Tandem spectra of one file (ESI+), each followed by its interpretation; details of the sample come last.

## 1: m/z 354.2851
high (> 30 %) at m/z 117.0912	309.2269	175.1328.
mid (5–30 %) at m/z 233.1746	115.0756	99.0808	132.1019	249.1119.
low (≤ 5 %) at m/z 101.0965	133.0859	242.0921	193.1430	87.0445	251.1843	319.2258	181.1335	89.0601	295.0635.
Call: Assigned ions: 309.2269 C15H33O6+, 175.1328 C9H19O3+, 117.0912 C6H13O2+. Likely formula C17H36O6 ([M+NH4]+, ion C17H40NO6+). (p = 0.96). Retention time: 4.2 min.
Ranked candidates for C17H36O6 [M+NH4]+: CCOCC(C)OCC(C)OCC(C)OCC(C)OCC(C)O, p=0.43; CCOC(C)COC(C)COC(C)COC(C)COC(C)CO, p=0.11; CCOCCCOCCCOCCCOCCCOCCCO (in silico), p=0.03; not listed, p=0.43

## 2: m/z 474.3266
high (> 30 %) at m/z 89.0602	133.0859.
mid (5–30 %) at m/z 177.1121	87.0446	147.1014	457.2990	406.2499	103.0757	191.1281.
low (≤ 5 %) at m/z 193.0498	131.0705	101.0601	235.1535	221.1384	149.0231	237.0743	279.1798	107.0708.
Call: Fragments: 457.2990 C21H45O10+, 177.1121 C8H17O4+, 147.1014 C7H15O3+, 133.0859 C6H13O3+, 89.0602 C4H9O2+, 87.0446 C4H7O2+. Likely formula C21H44O10 ([M+NH4]+, ion C21H48NO10+). Likely class: Organooxygen compounds. (p = 0.96). Retention time: 4.0 min.
Ranked candidates for C21H44O10 [M+NH4]+: CCOCCOCCOCCOCCOCCOCCOCCOCCOCCOC, p=0.12; not listed, p=0.88

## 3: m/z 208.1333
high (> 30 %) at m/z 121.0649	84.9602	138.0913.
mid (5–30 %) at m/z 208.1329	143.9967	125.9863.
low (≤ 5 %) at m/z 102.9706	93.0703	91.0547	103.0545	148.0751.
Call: Peaks explained: 138.0913 C8H12NO+, 121.0649 C8H9O+. The ion is C12H18NO2+. (p = 1.00). Retention time: 4.0 min.

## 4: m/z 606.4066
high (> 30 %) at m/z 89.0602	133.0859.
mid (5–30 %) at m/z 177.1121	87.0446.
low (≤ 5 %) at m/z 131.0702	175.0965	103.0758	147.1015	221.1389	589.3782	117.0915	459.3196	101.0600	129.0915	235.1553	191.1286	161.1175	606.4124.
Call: Likely formula C27H56O13 ([M+NH4]+, ion C27H60NO13+). Likely class: Organooxygen compounds. (p = 0.99). Retention time: 4.2 min.

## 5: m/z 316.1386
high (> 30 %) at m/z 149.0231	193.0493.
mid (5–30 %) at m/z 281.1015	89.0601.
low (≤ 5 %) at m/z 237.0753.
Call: Assigned ions: 281.1015 C14H17O6+, 149.0231 C8H5O3+, 89.0601 C4H9O2+. Likely formula C14H18O7 ([M+NH4]+, ion C14H22NO7+). (p = 1.00). Retention time: 3.7 min.
Ranked candidates for C14H18O7 [M+NH4]+: 4-[2-[2-(2-hydroxyethoxy)ethoxy]ethoxycarbonyl]benzoic acid, O=C(O)c1ccc(C(=O)OCCOCCOCCO)cc1, p=0.08; 2-[2-[2-(2-hydroxyethoxy)ethoxy]ethoxycarbonyl]benzoic acid, O=C(O)c1ccccc1C(=O)OCCOCCOCCO, p=0.07; O=C(OCCO)c1ccccc1C(=O)OCCOCCO (in silico), p=0.04; not listed, p=0.81

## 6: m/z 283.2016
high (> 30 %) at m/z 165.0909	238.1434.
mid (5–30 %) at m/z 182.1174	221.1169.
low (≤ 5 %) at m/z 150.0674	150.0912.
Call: Main product ions: 238.1434 C13H20NO3+, 182.1174 C10H16NO2+, 165.0909 C10H13O2+. Likely formula C15H23NO3 ([M+NH4]+, ion C15H27N2O3+). (p = 0.85). Retention time: 4.2 min.
Ranked candidates for C15H23NO3 [M+NH4]+: N-[2-(3,4-dimethoxyphenyl)ethyl]pentanamide, CCCCC(=O)NCCc1ccc(OC)c(OC)c1, p=0.34; N-[2-(3,4-dimethoxyphenyl)ethyl]-3-methylbutanamide, COc1ccc(CCNC(=O)CC(C)C)cc1OC, p=0.06; not listed, p=0.60

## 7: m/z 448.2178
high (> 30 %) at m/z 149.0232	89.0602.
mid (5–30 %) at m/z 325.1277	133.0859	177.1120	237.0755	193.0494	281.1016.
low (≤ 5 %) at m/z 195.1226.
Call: Likely formula C20H30O10 ([M+NH4]+, ion C20H34NO10+). Likely class: Benzene and substituted derivatives. (p = 0.99). Retention time: 4.1 min.
Ranked candidates for C20H30O10 [M+NH4]+: O=C(OCCOCCOCCO)c1ccccc1C(=O)OCCOCCOCCO, p=0.43; O=C(OCCOCCOCCO)c1ccc(C(=O)OCCOCCOCCO)cc1, p=0.06; O=C(OCCOCCO)c1ccccc1C(=O)OCCOCCOCCOCCO (in silico), p=0.05; not listed, p=0.46

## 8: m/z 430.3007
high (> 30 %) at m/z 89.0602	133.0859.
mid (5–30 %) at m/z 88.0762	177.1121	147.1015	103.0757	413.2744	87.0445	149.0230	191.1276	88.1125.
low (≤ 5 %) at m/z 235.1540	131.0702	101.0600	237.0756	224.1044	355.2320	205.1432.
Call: Assigned ions: 413.2744 C19H41O9+, 177.1121 C8H17O4+, 147.1015 C7H15O3+, 133.0859 C6H13O3+, 103.0757 C5H11O2+, 89.0602 C4H9O2+. The ion is C19H44NO9+. Likely class: Organooxygen compounds. (p = 0.98). Retention time: 3.9 min.

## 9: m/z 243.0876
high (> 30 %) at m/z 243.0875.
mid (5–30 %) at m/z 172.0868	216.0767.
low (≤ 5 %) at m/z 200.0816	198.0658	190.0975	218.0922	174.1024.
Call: [M+H]+, C12H10N4O2, Cc1cc2nc3nc(O)nc(O)c3nc2cc1C, lumichrome [level 2]. Retention time: 4.1 min.

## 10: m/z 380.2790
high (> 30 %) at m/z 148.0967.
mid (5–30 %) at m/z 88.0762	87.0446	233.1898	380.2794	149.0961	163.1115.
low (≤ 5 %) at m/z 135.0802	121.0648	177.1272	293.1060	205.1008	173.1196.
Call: The ion is C22H38NO4+. (p = 0.99). Retention time: 3.8 min.

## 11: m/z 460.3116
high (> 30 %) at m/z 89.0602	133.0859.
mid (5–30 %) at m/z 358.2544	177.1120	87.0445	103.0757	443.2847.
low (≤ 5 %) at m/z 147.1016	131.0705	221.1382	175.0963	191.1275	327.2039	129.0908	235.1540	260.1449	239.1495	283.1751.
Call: Assigned ions: 133.0859 C6H13O3+, 89.0602 C4H9O2+. Likely formula C20H42O10 ([M+NH4]+, ion C20H46NO10+). Likely class: Organooxygen compounds. (p = 0.98). Retention time: 3.7 min.
Ranked candidates for C20H42O10 [M+NH4]+: CC(O)COC(C)COCCOCCOCCOCCOCCOCCOCCO (in silico), p=0.09; CC(CO)OCC(C)OCCOCCOCCOCCOCCOCCOCCO (in silico), p=0.06; not listed, p=0.85

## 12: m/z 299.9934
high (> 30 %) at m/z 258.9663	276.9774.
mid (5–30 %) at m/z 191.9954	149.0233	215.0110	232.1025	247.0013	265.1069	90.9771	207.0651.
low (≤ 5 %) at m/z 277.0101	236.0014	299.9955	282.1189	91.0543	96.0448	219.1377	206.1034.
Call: No confident match or formula. Retention time: 4.1 min.

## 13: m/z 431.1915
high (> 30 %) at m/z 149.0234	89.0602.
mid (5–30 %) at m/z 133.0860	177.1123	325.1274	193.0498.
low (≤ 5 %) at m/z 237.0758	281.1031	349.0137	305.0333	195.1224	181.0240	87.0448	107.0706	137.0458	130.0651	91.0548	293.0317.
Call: Likely formula C20H30O10 ([M+H]+, ion C20H31O10+). (p = 0.99). Retention time: 4.1 min.
Ranked candidates for C20H30O10 [M+H]+: O=C(OCCOCCOCCO)c1ccccc1C(=O)OCCOCCOCCO, p=0.45; O=C(OCCOCCO)c1ccccc1C(=O)OCCOCCOCCOCCO (in silico), p=0.05; not listed, p=0.50

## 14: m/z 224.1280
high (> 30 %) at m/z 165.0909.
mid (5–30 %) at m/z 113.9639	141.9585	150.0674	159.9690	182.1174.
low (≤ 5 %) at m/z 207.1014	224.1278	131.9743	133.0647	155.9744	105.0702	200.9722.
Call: Fragments: 207.1014 C12H15O3+, 182.1174 C10H16NO2+, 165.0909 C10H13O2+. The ion is C12H18NO3+. Likely class: Benzene and substituted derivatives. (p = 1.00). Retention time: 3.9 min.

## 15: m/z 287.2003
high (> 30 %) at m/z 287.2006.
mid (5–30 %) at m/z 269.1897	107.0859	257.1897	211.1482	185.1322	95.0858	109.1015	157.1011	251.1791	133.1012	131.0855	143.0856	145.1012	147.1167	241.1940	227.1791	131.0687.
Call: The ion is C19H27O2+. (p = 1.00). Retention time: 4.0 min.

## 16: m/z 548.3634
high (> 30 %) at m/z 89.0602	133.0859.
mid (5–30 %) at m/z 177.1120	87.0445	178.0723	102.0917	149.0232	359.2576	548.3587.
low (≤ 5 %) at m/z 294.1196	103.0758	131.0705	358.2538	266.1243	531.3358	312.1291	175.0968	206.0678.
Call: Likely formula C24H50O12 ([M+NH4]+, ion C24H54NO12+). Likely class: Organooxygen compounds. (p = 0.90). Retention time: 3.9 min.
Ranked candidates for C24H50O12 [M+NH4]+: CCOCCOCCOCCOCCOCCOCCOCCOCCOCCOCCOCCO (in silico), p=0.13; not listed, p=0.87

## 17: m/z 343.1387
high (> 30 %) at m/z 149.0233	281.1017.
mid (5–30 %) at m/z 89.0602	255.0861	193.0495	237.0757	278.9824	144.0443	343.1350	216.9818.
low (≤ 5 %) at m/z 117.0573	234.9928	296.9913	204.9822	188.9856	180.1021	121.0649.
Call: Fragments: 281.1017 C14H17O6+, 149.0233 C8H5O3+, 89.0602 C4H9O2+. Likely formula C16H22O8 ([M+H]+, ion C16H23O8+). (p = 0.95). Retention time: 4.0 min.
Ranked candidates for C16H22O8 [M+H]+: bis[2-(2-hydroxyethoxy)ethyl] benzene-1,3-dicarboxylate, O=C(OCCOCCO)c1cccc(C(=O)OCCOCCO)c1, p=0.11; bis[2-(2-hydroxyethoxy)ethyl] benzene-1,4-dicarboxylate, O=C(OCCOCCO)c1ccc(C(=O)OCCOCCO)cc1, p=0.10; not listed, p=0.79

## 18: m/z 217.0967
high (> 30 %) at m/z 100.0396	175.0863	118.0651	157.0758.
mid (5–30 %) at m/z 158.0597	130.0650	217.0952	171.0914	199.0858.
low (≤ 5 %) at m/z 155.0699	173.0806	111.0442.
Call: Peaks explained: 175.0863 C10H11N2O+, 118.0651 C8H8N+, 100.0396 C4H6NO2+. The ion is C12H13N2O2+. (p = 1.00). Retention time: 3.8 min.

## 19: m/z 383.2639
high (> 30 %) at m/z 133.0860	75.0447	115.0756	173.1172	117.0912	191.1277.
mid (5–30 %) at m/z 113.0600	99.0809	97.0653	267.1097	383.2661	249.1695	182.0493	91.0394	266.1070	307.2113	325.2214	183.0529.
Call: Likely formula C18H38O8 ([M+H]+, ion C18H39O8+). Likely class: Organooxygen compounds. (p = 0.94). Retention time: 4.1 min.

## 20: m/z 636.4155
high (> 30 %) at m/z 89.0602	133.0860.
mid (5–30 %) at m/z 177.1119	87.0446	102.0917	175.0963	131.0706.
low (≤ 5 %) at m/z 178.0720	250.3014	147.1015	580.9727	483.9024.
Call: Likely formula C28H58O14 ([M+NH4]+, ion C28H62NO14+). Likely class: Organooxygen compounds. (p = 0.93). Retention time: 4.1 min.
Ranked candidates for C28H58O14 [M+NH4]+: CCOCCOCCOCCOCCOCCOCCOCCOCCOCCOCCOCCOCCOCCO, p=0.19; OCCOCCOCCOCCOCCOCCOCCCCOCCOCCOCCOCCOCCOCCO (in silico), p=0.13; not listed, p=0.68

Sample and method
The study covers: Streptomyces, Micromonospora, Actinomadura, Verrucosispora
Instrument: Q Exactive
Medium: medium A1
Time: 7 days
Strain: PTE-017
Method: Q Exactive, C18, positive mode
Material: bacterial culture crude extract
Extract: ethyl acetate
Title: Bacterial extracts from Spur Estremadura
